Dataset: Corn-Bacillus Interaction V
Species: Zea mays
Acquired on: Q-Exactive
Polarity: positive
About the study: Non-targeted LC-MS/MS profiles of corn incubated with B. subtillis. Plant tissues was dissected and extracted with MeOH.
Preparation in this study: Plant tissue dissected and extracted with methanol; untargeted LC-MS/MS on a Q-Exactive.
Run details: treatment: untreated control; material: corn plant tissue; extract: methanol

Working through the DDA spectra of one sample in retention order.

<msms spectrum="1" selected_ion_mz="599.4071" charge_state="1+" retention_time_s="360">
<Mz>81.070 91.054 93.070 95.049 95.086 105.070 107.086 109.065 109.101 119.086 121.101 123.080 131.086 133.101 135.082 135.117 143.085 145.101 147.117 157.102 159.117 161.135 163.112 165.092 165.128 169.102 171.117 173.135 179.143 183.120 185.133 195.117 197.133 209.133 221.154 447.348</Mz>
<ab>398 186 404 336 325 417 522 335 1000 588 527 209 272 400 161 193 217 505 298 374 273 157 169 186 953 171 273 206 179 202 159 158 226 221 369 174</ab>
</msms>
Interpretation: Composition C40H55O4+; not identified further. Likely class: Prenol lipids.

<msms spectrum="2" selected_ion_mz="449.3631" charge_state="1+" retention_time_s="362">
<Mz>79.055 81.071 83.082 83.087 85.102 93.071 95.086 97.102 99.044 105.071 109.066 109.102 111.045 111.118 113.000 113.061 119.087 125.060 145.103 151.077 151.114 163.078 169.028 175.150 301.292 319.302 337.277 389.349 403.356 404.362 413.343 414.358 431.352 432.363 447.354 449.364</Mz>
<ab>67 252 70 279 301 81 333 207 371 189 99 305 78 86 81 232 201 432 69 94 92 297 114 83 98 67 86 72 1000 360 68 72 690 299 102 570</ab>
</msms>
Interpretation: Composition C28H49O4+; not identified further.
Chance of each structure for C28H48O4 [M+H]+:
- CC(=O)C1(O)C(C)=C(C)C(=O)C12CCC(CCCC(C)CCCC(C)CCCC(C)C)O2 (0.20)
- other (0.80)

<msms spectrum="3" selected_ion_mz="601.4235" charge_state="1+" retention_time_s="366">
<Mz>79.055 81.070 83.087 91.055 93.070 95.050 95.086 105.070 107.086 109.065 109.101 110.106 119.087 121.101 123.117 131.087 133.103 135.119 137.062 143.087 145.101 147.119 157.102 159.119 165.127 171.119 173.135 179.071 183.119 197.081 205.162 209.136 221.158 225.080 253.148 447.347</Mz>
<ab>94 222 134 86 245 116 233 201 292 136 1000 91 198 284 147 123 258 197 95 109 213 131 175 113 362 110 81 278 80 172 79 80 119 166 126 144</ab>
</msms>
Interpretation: Composition C40H57O4+; not identified further. Likely class: Prenol lipids.

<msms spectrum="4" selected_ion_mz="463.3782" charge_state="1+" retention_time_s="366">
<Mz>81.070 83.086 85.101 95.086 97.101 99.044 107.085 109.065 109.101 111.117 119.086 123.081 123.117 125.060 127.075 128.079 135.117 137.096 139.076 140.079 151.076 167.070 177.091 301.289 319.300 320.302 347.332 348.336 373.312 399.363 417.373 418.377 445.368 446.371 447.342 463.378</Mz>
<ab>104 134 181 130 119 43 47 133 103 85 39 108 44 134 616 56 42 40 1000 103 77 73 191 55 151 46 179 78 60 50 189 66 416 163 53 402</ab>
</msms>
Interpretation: Composition C29H51O4+; not identified further.

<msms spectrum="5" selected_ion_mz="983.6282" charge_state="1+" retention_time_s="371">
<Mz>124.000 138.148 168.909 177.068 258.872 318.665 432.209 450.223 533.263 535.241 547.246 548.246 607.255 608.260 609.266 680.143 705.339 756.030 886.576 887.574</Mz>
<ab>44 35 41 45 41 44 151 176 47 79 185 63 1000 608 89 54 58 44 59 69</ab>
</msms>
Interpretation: No confident match or formula.

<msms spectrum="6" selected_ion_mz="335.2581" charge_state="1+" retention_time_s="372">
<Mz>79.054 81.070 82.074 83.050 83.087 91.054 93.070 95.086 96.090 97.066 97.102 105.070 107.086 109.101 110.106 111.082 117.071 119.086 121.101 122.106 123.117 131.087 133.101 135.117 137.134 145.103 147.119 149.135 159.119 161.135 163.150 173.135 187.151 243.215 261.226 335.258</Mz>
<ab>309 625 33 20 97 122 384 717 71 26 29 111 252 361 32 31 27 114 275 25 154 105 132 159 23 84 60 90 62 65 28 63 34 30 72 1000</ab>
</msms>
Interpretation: Composition C21H35O3+; not identified further. Possibly formed in the source.

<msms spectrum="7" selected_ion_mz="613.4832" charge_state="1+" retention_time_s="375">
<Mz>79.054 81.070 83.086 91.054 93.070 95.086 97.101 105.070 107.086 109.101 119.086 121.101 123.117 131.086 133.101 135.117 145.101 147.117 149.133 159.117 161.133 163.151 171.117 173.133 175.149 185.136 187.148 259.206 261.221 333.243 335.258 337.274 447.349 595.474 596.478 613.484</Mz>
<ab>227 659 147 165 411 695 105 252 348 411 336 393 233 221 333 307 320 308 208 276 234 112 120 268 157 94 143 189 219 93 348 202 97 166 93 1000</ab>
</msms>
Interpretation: Ion C39H65O5+, likely [M+H]+ of C39H64O5; structure open. Likely class: Glycerolipids.

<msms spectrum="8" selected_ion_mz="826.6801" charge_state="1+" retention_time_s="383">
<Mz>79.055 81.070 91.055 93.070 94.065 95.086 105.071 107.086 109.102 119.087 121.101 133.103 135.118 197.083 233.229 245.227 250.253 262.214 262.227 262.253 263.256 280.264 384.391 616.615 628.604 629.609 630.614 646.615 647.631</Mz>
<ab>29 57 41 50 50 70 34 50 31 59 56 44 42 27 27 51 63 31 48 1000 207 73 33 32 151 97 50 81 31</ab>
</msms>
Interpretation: Ion C48H92NO9+, likely [M+H]+ of C48H91NO9; structure open. Likely class: Sphingolipids.

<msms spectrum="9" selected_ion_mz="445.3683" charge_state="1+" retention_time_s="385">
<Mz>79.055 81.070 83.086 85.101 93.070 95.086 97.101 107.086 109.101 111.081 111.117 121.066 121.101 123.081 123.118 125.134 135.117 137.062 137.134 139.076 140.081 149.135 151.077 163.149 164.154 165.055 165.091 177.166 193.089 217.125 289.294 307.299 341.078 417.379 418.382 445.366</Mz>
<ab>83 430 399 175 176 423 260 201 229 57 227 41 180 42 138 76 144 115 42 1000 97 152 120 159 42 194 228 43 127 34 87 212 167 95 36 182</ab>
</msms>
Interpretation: Composition C29H49O3+; not identified further.
Chance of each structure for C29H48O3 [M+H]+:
- Cc1c(C)c2c(c(C=O)c1O)CCC(C)(CCCC(C)CCCC(C)CCCC(C)C)O2 (0.08)
- CC(=CCC1=C(C)C(=O)C2(C)OC2(C)C1=O)CCCC(C)CCCC(C)CCCC(C)C (0.04)
- other (0.88)

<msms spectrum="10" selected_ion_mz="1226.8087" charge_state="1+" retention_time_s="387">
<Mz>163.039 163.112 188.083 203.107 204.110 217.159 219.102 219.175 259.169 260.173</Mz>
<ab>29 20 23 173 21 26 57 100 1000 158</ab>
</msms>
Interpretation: No confident match or formula.

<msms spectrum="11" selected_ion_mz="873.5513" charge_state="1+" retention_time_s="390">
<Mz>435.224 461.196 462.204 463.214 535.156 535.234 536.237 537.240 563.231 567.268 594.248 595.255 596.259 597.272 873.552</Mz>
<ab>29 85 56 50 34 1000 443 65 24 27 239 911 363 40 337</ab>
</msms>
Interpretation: No confident match or formula.

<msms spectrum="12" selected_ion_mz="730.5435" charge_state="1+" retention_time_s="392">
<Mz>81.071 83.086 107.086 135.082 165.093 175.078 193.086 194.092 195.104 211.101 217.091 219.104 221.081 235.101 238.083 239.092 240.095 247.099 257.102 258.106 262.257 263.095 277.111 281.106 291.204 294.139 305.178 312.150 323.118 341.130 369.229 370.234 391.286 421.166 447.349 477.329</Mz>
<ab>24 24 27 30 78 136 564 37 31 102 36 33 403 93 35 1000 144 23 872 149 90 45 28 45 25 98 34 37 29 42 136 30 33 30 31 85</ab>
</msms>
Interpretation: No annotation.
